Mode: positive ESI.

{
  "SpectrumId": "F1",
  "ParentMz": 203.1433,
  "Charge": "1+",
  "ions": [[81.0701, 7.6, "C6H9+"], [91.0542, 8.8, "C7H7+"], [93.0698, 6.5, "C7H9+"], [95.0491, 7.8, "C6H7O+"], [95.0856, 9.9, "C7H11+"], [97.0647, 8.3, "C6H9O+"], [105.0700, 18.3, "C8H9+"], [107.0856, 12.6, "C8H11+"], [109.0649, 6.6, "C7H9O+"], [117.0699, 10.4, "C9H9+"], [119.0857, 27.8, "C9H11+"], [121.1015, 11.0, "C9H13+"], [129.0700, 10.1], [131.0856, 6.4, "C10H11+"], [133.1012, 14.1, "C10H13+"], [143.0857, 29.7, "C11H11+"], [145.1013, 66.7, "C11H13+"], [147.0806, 23.3, "C10H11O+"], [147.1170, 5.8, "C11H15+"], [157.1012, 27.7, "C12H13+"], [159.1171, 47.0, "C12H15+"], [161.0964, 18.7, "C11H13O+"], [161.1327, 20.3, "C12H17+"], [175.1121, 5.8, "C12H15O+"], [175.1483, 10.1, "C13H19+"], [185.0961, 9.1], [185.1326, 73.2, "C14H17+"], [203.1433, 100.0, "C14H19O+ precursor"]]
}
Level 3: related to the [M+H-2H2O]+ ion of Dihydrojasmonic Acid, CCCCCC1C(=O)CCC1CC(=O)O, with +C2H2 (+26.0157 Da). That gives C14H19O+. Probably C2H2 more (two carbons and a double bond); the site is not known. The scaffold is a hypothesis. Eluted at 540 s.

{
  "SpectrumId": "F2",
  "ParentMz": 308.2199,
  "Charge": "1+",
  "ions": [[115.0755, 100.0, "C6H11O2+"], [308.2209, 46.8, "C16H31NNaO3+ precursor"]]
}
Ion formula C16H31NNaO3+; adduct and structure open. This ion alone may not settle the call. Eluted at 539 s.

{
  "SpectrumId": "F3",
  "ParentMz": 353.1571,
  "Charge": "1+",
  "ions": [[80.9480, 4.1], [82.9454, 1.2], [89.0599, 2.0, "C4H9O2+"], [95.0853, 1.6, "C7H11+"], [107.0471, 3.3, "C5H8NaO+"], [107.0858, 2.6, "C8H11+"], [109.1009, 1.6, "C8H13+"], [121.1018, 1.5, "C9H13+"], [123.0804, 1.7, "C8H11O+"], [147.0809, 1.6, "C10H11O+"], [151.0963, 1.7, "C6H15O4+"], [152.0995, 1.4], [159.1181, 1.5], [193.0842, 2.2, "C9H14NaO3+"], [195.0632, 1.9, "C8H12NaO4+"], [195.0993, 10.6, "C9H16NaO3+"], [289.2152, 1.3], [353.1577, 100.0, "C16H26NaO7+ precursor"]]
}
Likely formula C16H26O7 ([M+Na]+, ion C16H26NaO7+). Eluted at 527 s.
Structure candidates for C16H26O7 [M+Na]+, most likely first: Picrocrocin, CC1=C(C=O)C(C)(C)CC(OC2OC(CO)C(O)C(O)C2O)C1: 30% | none of these: 70%

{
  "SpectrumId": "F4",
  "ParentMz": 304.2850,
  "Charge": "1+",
  "ions": [[83.0495, 0.8], [83.0856, 0.7], [85.0650, 0.6], [85.1014, 0.6], [86.0604, 0.7], [87.0443, 0.6], [88.0759, 5.7, "C4H10NO+"], [93.0702, 0.6], [95.0857, 1.1], [97.0648, 1.0], [109.1013, 0.9], [113.0598, 54.2, "C6H9O2+"], [118.0865, 2.8, "C5H12NO2+"], [121.1016, 0.6], [122.0813, 6.2, "C4H12NO3+"], [127.1117, 1.3], [167.1434, 0.8], [226.1807, 0.9], [227.1642, 0.6], [227.1841, 3.3], [256.2638, 33.1, "C16H34NO+"], [259.2096, 0.7], [269.1547, 1.0], [286.1874, 0.7], [286.2494, 0.7], [286.2755, 1.6], [287.1660, 2.4], [304.2851, 100.0, "C17H38NO3+ precursor"]]
}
Ion formula C17H38NO3+; adduct and structure open. Class: Organonitrogen compounds. Eluted at 554 s.

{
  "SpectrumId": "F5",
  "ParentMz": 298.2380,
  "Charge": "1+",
  "ions": [[79.0545, 14.8, "C6H7+"], [81.0702, 72.5, "C6H9+"], [82.0736, 30.7], [83.0855, 12.3, "C6H11+"], [93.0698, 12.6, "C7H9+"], [95.0492, 14.3, "C6H7O+"], [95.0857, 100.0, "C7H11+"], [96.0890, 54.1], [107.0855, 28.1, "C8H11+"], [109.1014, 49.6, "C8H13+"], [110.1046, 33.7], [119.0858, 20.2, "C9H11+"], [121.1017, 12.0, "C9H13+"], [123.1168, 22.4, "C9H15+"], [124.1205, 17.9], [135.1169, 19.7, "C10H15+"], [137.0961, 12.3, "C9H13O+"], [149.0965, 18.7, "C10H13O+"], [162.1375, 12.0], [173.1325, 12.0], [187.1478, 11.0, "C14H19+"], [221.1535, 14.2, "C14H21O2+"], [227.1798, 12.7, "C17H23+"], [235.1697, 22.4, "C15H23O2+"], [262.2239, 12.2], [263.1634, 33.7], [280.2358, 29.7], [281.1740, 27.4]]
}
Ion formula C17H32NO3+; adduct and structure open. Eluted at 532 s.

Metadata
Source given for the study: environmental samples
Acquired on: Q Exactive
Sample: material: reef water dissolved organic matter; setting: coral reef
Dataset: Moorea2021 Diel PearlJam Recharge
Keywords: Coral reefs, DOM
Accession: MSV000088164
